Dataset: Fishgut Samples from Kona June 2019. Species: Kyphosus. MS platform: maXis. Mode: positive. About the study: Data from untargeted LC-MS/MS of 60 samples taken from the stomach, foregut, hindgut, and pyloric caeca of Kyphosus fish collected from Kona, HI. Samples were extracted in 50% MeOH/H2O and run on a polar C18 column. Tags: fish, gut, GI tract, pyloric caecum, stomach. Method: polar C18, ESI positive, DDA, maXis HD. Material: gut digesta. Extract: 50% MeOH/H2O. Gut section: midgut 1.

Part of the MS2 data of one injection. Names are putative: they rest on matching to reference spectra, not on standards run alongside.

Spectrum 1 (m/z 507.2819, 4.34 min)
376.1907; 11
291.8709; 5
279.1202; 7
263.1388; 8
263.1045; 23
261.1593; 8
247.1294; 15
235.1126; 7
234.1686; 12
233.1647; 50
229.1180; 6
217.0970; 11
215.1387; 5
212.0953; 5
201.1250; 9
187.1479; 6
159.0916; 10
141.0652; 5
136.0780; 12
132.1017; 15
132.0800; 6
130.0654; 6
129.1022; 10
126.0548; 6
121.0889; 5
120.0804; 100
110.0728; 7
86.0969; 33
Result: Ion C25H39N4O7+, likely [M+H]+ of C25H38N4O7; structure open. Class: Polypeptides. Confidence 0.97.
Peak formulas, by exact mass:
86.0969 = C5H12N+
120.0804 = C8H10N+
126.0548 = C6H8NO2+
129.1022 = C6H13N2O+
130.0654 = C9H8N+
132.0800 = C9H10N+
132.1017 = C6H14NO2+
141.0652 = C6H9N2O2+
159.0916 = C10H11N2+
187.1479 = C14H19+
215.1387 = C10H19N2O3+
217.0970 = C12H13N2O2+
229.1180 = C10H17N2O4+
233.1647 = C14H21N2O+
247.1294 = C10H19N2O5+
261.1593 = C15H21N2O2+
263.1045 = C16H13N3O+•
263.1388 = C14H19N2O3+
376.1907 = C24H26NO3+

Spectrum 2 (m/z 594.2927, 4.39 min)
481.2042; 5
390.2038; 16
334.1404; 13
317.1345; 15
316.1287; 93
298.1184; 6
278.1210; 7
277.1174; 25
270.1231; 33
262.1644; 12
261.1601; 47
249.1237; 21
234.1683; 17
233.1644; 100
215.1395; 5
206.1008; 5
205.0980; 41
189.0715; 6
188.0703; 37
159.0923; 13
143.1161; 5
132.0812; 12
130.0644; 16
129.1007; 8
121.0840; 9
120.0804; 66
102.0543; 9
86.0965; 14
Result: Ion C31H40N5O7+, likely [M+H]+ of C31H39N5O7; structure open. Class: Polypeptides. Confidence 0.98.
Candidates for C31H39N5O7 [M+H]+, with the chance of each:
CC(C)CC(N)C(=O)NC(Cc1ccccc1)C(=O)NC(CCC(=O)O)C(=O)NC(Cc1c[nH]c2ccccc12)C(=O)O (in silico) 9%
CCC(C)C(N)C(=O)NC(Cc1ccccc1)C(=O)NC(CCC(=O)O)C(=O)NC(Cc1c[nH]c2ccccc12)C(=O)O (in silico) 6%
other 85%
Peak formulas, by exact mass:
86.0965 = C5H12N+
102.0543 = C4H8NO2+
120.0804 = C8H10N+
130.0644 = C9H8N+
132.0812 = C9H10N+
159.0923 = C10H11N2+
188.0703 = C11H10NO2+
215.1395 = C10H19N2O3+
233.1644 = C14H21N2O+
249.1237 = C13H17N2O3+
261.1601 = C15H21N2O2+
270.1231 = C15H16N3O2+
277.1174 = C14H17N2O4+
298.1184 = C16H16N3O3+
316.1287 = C16H18N3O4+

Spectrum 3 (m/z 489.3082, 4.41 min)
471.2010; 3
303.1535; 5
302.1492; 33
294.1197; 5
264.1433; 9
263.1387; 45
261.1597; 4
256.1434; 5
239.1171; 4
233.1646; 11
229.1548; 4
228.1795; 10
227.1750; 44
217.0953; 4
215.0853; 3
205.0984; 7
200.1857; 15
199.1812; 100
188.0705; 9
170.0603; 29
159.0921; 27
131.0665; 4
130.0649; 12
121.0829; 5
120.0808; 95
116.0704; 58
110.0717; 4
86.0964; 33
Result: Ion C26H41N4O5+, likely [M+H]+ of C26H40N4O5; structure open. Class: Polypeptides. Confidence 0.99.
Candidates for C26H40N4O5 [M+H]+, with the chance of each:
CCC(C)C(NC(=O)C(N)CC(C)C)C(=O)NC(Cc1ccccc1)C(=O)N1CCCC1C(=O)O (in silico) 7%
CC(C)CC(N)C(=O)NC(CC(C)C)C(=O)NC(Cc1ccccc1)C(=O)N1CCCC1C(=O)O (in silico) 7%
other 86%
Peak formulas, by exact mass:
86.0964 = C5H12N+
110.0717 = C5H8N3+
116.0704 = C5H10NO2+
120.0808 = C8H10N+
130.0649 = C9H8N+
159.0921 = C10H11N2+
170.0603 = C11H8NO+
188.0705 = C11H10NO2+
199.1812 = C11H23N2O+
227.1750 = C12H23N2O2+
229.1548 = C11H21N2O3+
233.1646 = C14H21N2O+
239.1171 = C15H15N2O+
256.1434 = C15H18N3O+
263.1387 = C14H19N2O3+
302.1492 = C16H20N3O3+

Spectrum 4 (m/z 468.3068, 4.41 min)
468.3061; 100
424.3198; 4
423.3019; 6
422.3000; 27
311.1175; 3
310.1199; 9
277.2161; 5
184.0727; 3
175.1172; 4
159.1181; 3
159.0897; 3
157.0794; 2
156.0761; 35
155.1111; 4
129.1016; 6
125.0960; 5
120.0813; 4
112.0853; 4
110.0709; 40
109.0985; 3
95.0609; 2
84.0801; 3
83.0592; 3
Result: The ion is C24H42N3O6+. Confidence 0.97.
Candidates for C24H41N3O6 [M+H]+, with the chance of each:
O=C(O)CCCCCCCCCCCCCCCC(O)C(=O)NC(Cc1cnc[nH]1)C(=O)O (in silico) 10%
CCCCCCCCC1OOC(CCCCCCCC(=O)NC(Cc2cnc[nH]2)C(=O)O)O1 (in silico) 5%
other 85%
Peak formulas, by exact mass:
84.0801 = C5H10N+
95.0609 = C5H7N2+
110.0709 = C5H8N3+
120.0813 = C8H10N+
125.0960 = C8H13O+
129.1016 = C6H13N2O+
156.0761 = C6H10N3O2+
277.2161 = C18H29O2+
422.3000 = C23H40N3O4+
468.3061 = C24H42N3O6+ precursor

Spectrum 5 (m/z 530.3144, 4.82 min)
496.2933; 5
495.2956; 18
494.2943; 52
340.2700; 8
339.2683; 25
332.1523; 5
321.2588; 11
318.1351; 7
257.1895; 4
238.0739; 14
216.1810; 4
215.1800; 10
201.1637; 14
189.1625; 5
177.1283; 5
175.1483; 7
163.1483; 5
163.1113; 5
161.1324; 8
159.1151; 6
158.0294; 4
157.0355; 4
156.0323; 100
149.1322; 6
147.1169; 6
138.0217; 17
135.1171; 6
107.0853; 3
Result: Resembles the [M+H]+ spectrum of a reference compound (CC(CCC(=O)NC(CCS(=O)(=O)O)C(=O)O)C1CCC2C3C(O)CC4CC(O)CCC4(C)C3CCC12C, m/z 558.3095); the precursor differs by -CO. Ion C27H48NO7S+, neutral C27H47NO7S.
Peak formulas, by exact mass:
107.0853 = C8H11+
135.1171 = C10H15+
138.0217 = C3H8NO3S+
147.1169 = C11H15+
149.1322 = C11H17+
156.0323 = C3H10NO4S+
158.0294 = C2H8NO7+
161.1324 = C12H17+
163.1113 = C11H15O+
163.1483 = C12H19+
175.1483 = C13H19+
201.1637 = C15H21+
215.1800 = C16H23+
238.0739 = C8H16NO5S+
257.1895 = C18H25O+
332.1523 = C15H26NO5S+
339.2683 = C24H35O+
494.2943 = C27H44NO5S+

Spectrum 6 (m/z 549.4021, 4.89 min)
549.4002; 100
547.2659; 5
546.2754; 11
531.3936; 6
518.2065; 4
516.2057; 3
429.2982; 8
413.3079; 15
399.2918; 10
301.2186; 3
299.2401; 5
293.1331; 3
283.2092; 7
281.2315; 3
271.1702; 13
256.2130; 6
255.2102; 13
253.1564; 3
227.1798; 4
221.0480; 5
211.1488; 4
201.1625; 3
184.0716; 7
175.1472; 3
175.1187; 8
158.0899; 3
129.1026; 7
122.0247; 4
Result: Unassigned.

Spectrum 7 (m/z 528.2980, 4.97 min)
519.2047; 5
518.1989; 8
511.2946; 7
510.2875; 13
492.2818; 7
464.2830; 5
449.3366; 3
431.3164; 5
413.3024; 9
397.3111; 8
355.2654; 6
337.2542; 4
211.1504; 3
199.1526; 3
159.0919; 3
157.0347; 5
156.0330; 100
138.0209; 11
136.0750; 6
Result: Ion C27H46NO7S+, likely [M+H]+ of C27H45NO7S; structure open. Class: Steroids and steroid derivatives. Confidence 0.91.
Candidates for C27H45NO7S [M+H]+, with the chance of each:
CC(CCC(=O)NC(CO)CS(=O)(=O)O)C1CCC2C3C(=O)CC4CC(O)CCC4(C)C3CCC12C (in silico) 20%
other 80%
Peak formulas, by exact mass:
136.0750 = C8H10NO+
138.0209 = C3H8NO3S+
156.0330 = C3H10NO4S+
337.2542 = C21H37OS+
355.2654 = C21H39O2S+
431.3164 = C27H43O4+
464.2830 = C26H42NO4S+
510.2875 = C27H44NO6S+

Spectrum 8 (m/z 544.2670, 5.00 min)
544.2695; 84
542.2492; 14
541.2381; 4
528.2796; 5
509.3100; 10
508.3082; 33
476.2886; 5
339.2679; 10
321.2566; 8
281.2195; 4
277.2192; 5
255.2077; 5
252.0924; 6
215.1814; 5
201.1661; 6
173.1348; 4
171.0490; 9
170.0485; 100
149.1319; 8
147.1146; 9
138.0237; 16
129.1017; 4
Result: Unknown.

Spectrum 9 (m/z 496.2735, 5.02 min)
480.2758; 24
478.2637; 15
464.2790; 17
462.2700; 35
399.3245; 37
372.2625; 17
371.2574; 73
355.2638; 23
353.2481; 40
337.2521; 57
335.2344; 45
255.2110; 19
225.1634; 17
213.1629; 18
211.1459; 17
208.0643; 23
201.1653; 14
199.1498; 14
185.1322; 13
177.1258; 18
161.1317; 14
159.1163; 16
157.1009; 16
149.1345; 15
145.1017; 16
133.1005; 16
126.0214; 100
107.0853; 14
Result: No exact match. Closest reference: taurohyocholic acid, CC(CCC(=O)NCCS(=O)(=O)O)C1CCC2C3C(O)C(O)C4CC(O)CCC4(C)C3CCC12C ([M+H-2H2O]+ 480.2778), shifted by +15.9949 (+O). Ion formula C26H42NO6S+. The link is tentative.
Peak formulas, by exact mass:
126.0214 = C2H8NO3S+
133.1005 = C10H13+
145.1017 = C11H13+
157.1009 = C12H13+
159.1163 = C12H15+
161.1317 = C12H17+
185.1322 = C14H17+
208.0643 = C7H14NO4S+
213.1629 = C16H21+
225.1634 = C17H21+
337.2521 = C24H33O+
353.2481 = C24H33O2+
355.2638 = C24H35O2+
371.2574 = C24H35O3+

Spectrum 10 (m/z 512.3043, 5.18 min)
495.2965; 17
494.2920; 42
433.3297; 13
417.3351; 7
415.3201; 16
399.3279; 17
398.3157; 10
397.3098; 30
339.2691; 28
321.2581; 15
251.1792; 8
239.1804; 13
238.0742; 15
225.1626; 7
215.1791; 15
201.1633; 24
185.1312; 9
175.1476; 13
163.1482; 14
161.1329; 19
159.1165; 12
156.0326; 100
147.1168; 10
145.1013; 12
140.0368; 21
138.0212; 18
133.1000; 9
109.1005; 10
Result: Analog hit: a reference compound | CC(CCC(=O)NC(CCS(=O)(=O)O)C(=O)O)C1CCC2C3C(O)CC4CC(O)CCC4(C)C3CCC12C | [M+H-H2O]+ | delta -27.9949 | -CO. That gives C27H46NO6S+. Treat the relationship as a lead only.
Peak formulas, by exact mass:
138.0212 = C3H8NO3S+
145.1013 = C11H13+
147.1168 = C11H15+
156.0326 = C3H10NO4S+
159.1165 = C12H15+
161.1329 = C12H17+
163.1482 = C12H19+
175.1476 = C13H19+
201.1633 = C15H21+
215.1791 = C16H23+
238.0742 = C8H16NO5S+
321.2581 = C24H33+
339.2691 = C24H35O+
494.2920 = C27H44NO5S+

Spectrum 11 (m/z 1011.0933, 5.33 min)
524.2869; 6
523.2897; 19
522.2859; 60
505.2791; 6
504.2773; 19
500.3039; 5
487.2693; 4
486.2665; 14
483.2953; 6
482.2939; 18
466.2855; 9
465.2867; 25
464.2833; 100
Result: Not annotated.

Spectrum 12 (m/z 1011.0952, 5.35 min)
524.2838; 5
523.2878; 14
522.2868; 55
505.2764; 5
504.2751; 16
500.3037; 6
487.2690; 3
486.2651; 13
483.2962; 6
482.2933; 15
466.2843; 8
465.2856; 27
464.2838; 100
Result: Unassigned.

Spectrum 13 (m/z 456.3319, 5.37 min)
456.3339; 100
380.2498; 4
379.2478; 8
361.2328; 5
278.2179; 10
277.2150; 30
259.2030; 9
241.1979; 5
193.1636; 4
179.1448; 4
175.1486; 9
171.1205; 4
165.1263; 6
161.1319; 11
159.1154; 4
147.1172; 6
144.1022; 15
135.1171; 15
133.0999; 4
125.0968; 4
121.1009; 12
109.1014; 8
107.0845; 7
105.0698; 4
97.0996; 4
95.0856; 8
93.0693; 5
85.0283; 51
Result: Fragments are those of a acylcarnitine. Mass fits CAR 18:2;O2, C25H45NO6, as [M+H]+.
Peak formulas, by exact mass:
85.0283 = C4H5O2+
93.0693 = C7H9+
95.0856 = C7H11+
105.0698 = C8H9+
107.0845 = C8H11+
109.1014 = C8H13+
121.1009 = C9H13+
125.0968 = C8H13O+
135.1171 = C10H15+
144.1022 = C7H14NO2+
147.1172 = C11H15+
161.1319 = C12H17+
165.1263 = C11H17O+
175.1486 = C13H19+
277.2150 = C18H29O2+
379.2478 = C22H35O5+
456.3339 = C25H46NO6+ precursor

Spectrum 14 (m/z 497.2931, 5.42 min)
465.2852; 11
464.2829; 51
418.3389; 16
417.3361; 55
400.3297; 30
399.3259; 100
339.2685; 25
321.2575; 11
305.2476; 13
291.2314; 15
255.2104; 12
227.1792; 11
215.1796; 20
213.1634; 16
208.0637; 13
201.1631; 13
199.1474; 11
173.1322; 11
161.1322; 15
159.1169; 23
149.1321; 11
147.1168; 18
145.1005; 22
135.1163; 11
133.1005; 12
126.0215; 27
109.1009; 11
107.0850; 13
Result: [M+H-2H2O]+ of C27H48O8S: 5b-Cyprinol sulfate, CC(CCCC(CO)COS(=O)(=O)O)C1CCC2C3C(O)CC4CC(O)CCC4(C)C3CC(O)C12C, or an isomer much like it. Class: Steroids and steroid derivatives. Confidence 0.96.
Candidates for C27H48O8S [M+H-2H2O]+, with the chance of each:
5b-Cyprinol sulfate, CC(CCCC(CO)COS(=O)(=O)O)C1CCC2C3C(O)CC4CC(O)CCC4(C)C3CC(O)C12C 29%
other 71%
Peak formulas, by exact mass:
107.0850 = C8H11+
109.1009 = C8H13+
133.1005 = C10H13+
135.1163 = C10H15+
145.1005 = C11H13+
147.1168 = C11H15+
149.1321 = C11H17+
159.1169 = C12H15+
161.1322 = C12H17+
173.1322 = C13H17+
199.1474 = C15H19+
201.1631 = C15H21+
213.1634 = C16H21+
215.1796 = C16H23+
227.1792 = C17H23+
255.2104 = C19H27+
291.2314 = C19H31O2+
305.2476 = C20H33O2+
321.2575 = C24H33+
339.2685 = C24H35O+
399.3259 = C27H43O2+
417.3361 = C27H45O3+

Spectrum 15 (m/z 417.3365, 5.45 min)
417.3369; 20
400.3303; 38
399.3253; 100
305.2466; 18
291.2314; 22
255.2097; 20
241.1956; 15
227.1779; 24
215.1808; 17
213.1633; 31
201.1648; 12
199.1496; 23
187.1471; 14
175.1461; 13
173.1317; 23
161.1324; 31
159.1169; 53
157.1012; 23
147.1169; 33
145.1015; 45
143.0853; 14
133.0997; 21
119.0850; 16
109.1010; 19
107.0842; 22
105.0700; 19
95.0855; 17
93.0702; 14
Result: The ion is C27H45O3+. Class: Steroids and steroid derivatives. Confidence 1.00. May be an in-source fragment of 14.
Peak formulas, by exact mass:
93.0702 = C7H9+
95.0855 = C7H11+
105.0700 = C8H9+
109.1010 = C8H13+
119.0850 = C9H11+
143.0853 = C11H11+
145.1015 = C11H13+
147.1169 = C11H15+
157.1012 = C12H13+
159.1169 = C12H15+
161.1324 = C12H17+
173.1317 = C13H17+
187.1471 = C14H19+
213.1633 = C16H21+
241.1956 = C18H25+
255.2097 = C19H27+
291.2314 = C19H31O2+
305.2466 = C20H33O2+
399.3253 = C27H43O2+
417.3369 = C27H45O3+ precursor

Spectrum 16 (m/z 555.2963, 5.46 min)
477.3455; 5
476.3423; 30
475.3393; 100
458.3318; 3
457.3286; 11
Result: Ion C27H48NaO8S+, likely [M+Na]+ of C27H48O8S; structure open. Class: Steroids and steroid derivatives. Confidence 1.00.
Peak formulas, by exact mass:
457.3286 = C27H46NaO4+
475.3393 = C27H48NaO5+

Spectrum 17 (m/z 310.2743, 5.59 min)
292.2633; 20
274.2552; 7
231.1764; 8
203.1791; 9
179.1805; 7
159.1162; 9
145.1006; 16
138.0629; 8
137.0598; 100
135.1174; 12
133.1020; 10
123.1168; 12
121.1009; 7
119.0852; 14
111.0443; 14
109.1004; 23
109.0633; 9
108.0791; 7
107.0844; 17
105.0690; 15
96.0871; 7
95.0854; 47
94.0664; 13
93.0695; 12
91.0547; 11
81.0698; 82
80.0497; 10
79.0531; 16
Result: The ion is C19H36NO2+. Confidence 0.99.
Peak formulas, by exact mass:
79.0531 = C6H7+
80.0497 = C5H6N+
81.0698 = C6H9+
91.0547 = C7H7+
93.0695 = C7H9+
95.0854 = C7H11+
105.0690 = C8H9+
109.1004 = C8H13+
111.0443 = C6H7O2+
119.0852 = C9H11+
121.1009 = C9H13+
123.1168 = C9H15+
135.1174 = C10H15+
137.0598 = C8H9O2+
145.1006 = C11H13+
159.1162 = C12H15+
292.2633 = C19H34NO+

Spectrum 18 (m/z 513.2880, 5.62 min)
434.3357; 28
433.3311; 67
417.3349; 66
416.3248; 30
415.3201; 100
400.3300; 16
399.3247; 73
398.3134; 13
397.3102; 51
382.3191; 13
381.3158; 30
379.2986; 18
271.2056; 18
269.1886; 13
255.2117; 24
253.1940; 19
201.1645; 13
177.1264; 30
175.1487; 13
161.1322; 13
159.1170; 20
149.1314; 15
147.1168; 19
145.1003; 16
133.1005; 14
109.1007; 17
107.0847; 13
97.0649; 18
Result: The ion is C27H45O7S+. Class: Steroids and steroid derivatives. Confidence 0.94.
Peak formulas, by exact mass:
97.0649 = C6H9O+
107.0847 = C8H11+
109.1007 = C8H13+
133.1005 = C10H13+
145.1003 = C11H13+
147.1168 = C11H15+
149.1314 = C11H17+
159.1170 = C12H15+
161.1322 = C12H17+
175.1487 = C13H19+
177.1264 = C12H17O+
253.1940 = C19H25+
269.1886 = C19H25O+
271.2056 = C19H27O+
415.3201 = C27H43O3+
417.3349 = C27H45O3+
433.3311 = C27H45O4+

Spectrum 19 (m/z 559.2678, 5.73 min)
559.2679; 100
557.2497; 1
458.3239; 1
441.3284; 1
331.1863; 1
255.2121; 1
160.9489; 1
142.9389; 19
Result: Unknown.

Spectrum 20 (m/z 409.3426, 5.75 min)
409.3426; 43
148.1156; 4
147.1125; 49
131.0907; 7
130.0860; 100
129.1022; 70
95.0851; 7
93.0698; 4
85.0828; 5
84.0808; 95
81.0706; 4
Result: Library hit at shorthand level: FA 18:2 amide of lysine | C24H44N2O3 | [M+H]+. Belongs to N-acyl amide.
Peak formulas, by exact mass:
81.0706 = C6H9+
84.0808 = C5H10N+
95.0851 = C7H11+
129.1022 = C6H13N2O+
130.0860 = C6H12NO2+
147.1125 = C6H15N2O2+
409.3426 = C24H45N2O3+ precursor

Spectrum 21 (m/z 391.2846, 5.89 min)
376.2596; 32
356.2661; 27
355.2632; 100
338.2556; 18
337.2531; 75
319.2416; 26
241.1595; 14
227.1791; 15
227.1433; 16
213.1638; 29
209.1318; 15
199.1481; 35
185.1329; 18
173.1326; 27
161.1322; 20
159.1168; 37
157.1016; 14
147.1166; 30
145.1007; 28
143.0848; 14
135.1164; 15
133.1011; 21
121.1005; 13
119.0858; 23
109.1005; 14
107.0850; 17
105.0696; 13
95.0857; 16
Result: Ion C24H39O4+, likely [M+H]+ of C24H38O4; structure open. Class: Steroids and steroid derivatives. Confidence 0.78.
Candidates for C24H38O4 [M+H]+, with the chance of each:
3beta,6beta-Dihydroxychol-4-en-24-oic Acid, CC(CCC(=O)O)C1CCC2C3CC(O)C4=CC(O)CCC4(C)C3CCC12C 6%
3beta,7beta-Dihydroxychol-5-en-24-oic Acid, CC(CCC(=O)O)C1CCC2C3C(O)C=C4CC(O)CCC4(C)C3CCC12C 6%
other 88%
Peak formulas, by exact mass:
95.0857 = C7H11+
105.0696 = C8H9+
107.0850 = C8H11+
109.1005 = C8H13+
119.0858 = C9H11+
121.1005 = C9H13+
133.1011 = C10H13+
135.1164 = C10H15+
143.0848 = C11H11+
145.1007 = C11H13+
147.1166 = C11H15+
157.1016 = C12H13+
159.1168 = C12H15+
161.1322 = C12H17+
173.1326 = C13H17+
185.1329 = C14H17+
199.1481 = C15H19+
209.1318 = C16H17+
213.1638 = C16H21+
227.1791 = C17H23+
319.2416 = C24H31+
337.2531 = C24H33O+
355.2632 = C24H35O2+
376.2596 = C23H36O4+•

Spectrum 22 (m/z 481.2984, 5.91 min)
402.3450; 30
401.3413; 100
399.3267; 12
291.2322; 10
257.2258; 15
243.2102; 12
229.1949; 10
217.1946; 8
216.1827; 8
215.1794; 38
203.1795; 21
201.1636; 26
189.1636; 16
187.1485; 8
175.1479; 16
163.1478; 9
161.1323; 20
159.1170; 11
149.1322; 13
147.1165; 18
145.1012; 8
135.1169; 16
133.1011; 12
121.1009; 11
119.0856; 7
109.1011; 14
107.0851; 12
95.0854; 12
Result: The ion is C27H45O5S+. Class: Steroids and steroid derivatives. Confidence 0.92.
Peak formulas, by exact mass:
95.0854 = C7H11+
107.0851 = C8H11+
109.1011 = C8H13+
119.0856 = C9H11+
121.1009 = C9H13+
133.1011 = C10H13+
135.1169 = C10H15+
145.1012 = C11H13+
147.1165 = C11H15+
149.1322 = C11H17+
159.1170 = C12H15+
161.1323 = C12H17+
163.1478 = C12H19+
175.1479 = C13H19+
187.1485 = C14H19+
189.1636 = C14H21+
201.1636 = C15H21+
203.1795 = C15H23+
215.1794 = C16H23+
217.1946 = C16H25+
229.1949 = C17H25+
243.2102 = C18H27+
257.2258 = C19H29+
291.2322 = C19H31O2+
399.3267 = C27H43O2+
401.3413 = C27H45O2+
